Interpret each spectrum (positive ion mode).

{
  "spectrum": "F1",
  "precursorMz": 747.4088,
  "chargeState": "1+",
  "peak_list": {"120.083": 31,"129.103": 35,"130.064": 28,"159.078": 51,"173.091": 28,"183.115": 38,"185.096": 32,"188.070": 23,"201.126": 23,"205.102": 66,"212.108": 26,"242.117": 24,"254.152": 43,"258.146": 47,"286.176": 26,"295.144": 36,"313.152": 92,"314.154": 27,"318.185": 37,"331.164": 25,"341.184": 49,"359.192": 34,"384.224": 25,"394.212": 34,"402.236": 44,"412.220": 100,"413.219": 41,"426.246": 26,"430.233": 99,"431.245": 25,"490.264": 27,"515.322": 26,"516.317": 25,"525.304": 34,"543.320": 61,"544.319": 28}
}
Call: C35H55N8O10+; most likely C35H54N8O10 as [M+H]+. No structure assigned. Retention time: 286 s.
Peak assignments: 130.064 = C9H8N+ | 173.091 = C7H13N2O3+ | 185.096 = C13H13O+ | 188.070 = C11H10NO2+ | 205.102 = C16H13+ | 212.108 = C14H14NO+ | 318.185 = C22H24NO+

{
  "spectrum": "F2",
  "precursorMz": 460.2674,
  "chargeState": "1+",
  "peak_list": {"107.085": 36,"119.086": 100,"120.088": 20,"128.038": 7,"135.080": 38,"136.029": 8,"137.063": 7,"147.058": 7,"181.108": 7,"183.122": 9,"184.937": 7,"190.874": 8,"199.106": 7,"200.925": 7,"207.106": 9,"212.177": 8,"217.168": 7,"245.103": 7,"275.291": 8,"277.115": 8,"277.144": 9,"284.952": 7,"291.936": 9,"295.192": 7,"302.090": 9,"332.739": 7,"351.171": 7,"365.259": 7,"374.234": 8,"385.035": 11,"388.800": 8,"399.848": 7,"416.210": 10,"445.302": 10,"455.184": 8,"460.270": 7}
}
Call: The ion is C26H38NO6+. Retention time: 475 s.
Peak assignments: 107.085 = C8H11+ | 119.086 = C9H11+ | 135.080 = C9H11O+ | 181.108 = C7H17O5+ | 245.103 = C11H17O6+ | 277.144 = C16H21O4+ (loss of C10H17NO2) | 295.192 = C17H27O4+ (loss of C9H11NO2) | 374.234 = C22H32NO4+ (loss of C4H6O2) | 416.210 = C23H30NO6+ (loss of C3H8) | 460.270 = precursor

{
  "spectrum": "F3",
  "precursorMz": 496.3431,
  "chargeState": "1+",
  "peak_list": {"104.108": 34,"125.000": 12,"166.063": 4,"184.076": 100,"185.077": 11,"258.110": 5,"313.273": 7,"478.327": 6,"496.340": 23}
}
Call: Lipid LPC 16:0 (C24H50NO7P, [M+H]+), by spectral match. Retention time: 527 s.
Peak assignments: 104.108 = C5H14NO+ | 125.000 = C2H6O4P+ | 166.063 = C5H13NO3P+ | 184.076 = C12H10NO+ | 258.110 = C8H21NO6P+ | 313.273 = C19H37O3+ (loss of C5H14NO4P) | 478.327 = C24H49NO6P+ (loss of H2O) | 496.340 = precursor

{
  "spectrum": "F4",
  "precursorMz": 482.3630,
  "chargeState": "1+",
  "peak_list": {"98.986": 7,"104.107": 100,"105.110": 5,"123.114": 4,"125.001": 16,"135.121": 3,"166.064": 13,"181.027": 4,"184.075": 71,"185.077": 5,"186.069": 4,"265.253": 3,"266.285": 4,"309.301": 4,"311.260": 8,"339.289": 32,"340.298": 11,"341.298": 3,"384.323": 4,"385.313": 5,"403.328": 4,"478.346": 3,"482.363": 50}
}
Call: Level 3: C24H52NO6P | [M+H]+ | LPC O-16:0 or isomer. Retention time: 537 s.
Peak assignments: 104.107 = C5H14NO+ | 125.001 = C2H6O4P+ | 482.363 = precursor

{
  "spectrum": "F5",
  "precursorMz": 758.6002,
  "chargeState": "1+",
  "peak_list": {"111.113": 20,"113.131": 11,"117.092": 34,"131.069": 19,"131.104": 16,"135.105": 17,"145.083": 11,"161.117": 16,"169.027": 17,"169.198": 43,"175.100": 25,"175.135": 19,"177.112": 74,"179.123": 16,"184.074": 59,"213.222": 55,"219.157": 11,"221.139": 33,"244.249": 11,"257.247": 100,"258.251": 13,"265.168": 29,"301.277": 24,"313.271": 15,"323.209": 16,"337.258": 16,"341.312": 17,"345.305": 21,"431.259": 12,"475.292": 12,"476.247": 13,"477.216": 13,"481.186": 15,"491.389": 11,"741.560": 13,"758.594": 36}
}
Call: Level 4: C43H85NO7P+. Retention time: 686 s.
Peak assignments: 113.131 = C8H17+ | 117.092 = C6H13O2+ | 131.069 = C6H11O3+ | 161.117 = C8H17O3+ | 213.222 = C14H29O+ | 257.247 = C16H33O2+ | 431.259 = C22H40O6P+ | 491.389 = C27H56O5P+

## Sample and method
Source: Homo sapiens
Instrument: maXis
Study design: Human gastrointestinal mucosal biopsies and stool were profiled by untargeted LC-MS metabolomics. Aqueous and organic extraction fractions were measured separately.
Method: aqueous extract, maXis
Material: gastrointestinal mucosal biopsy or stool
Project: Human dataset
MassIVE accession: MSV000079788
